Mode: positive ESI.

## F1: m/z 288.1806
1. {99.044, 59%} C5H7O2+
2. {101.060, 53%} C5H9O2+
3. {123.081, 53%} C8H11O+
4. {125.024, 65%} C6H5O3+
5. {141.091, 61%} C8H13O2+
6. {142.095, 44%}
7. {209.154, 100%} C13H21O2+ (CH5NO3 lost)
8. {227.164, 49%} C13H23O3+ (CH3NO2 lost)
9. {235.097, 46%}
10. {253.144, 48%} C14H21O4+ (H2O + NH3 lost)
Result: The ion is C14H26NO5+. Eluted at 2.8 min.

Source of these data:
Organism: Homo sapiens
MS platform: Q Exactive
Study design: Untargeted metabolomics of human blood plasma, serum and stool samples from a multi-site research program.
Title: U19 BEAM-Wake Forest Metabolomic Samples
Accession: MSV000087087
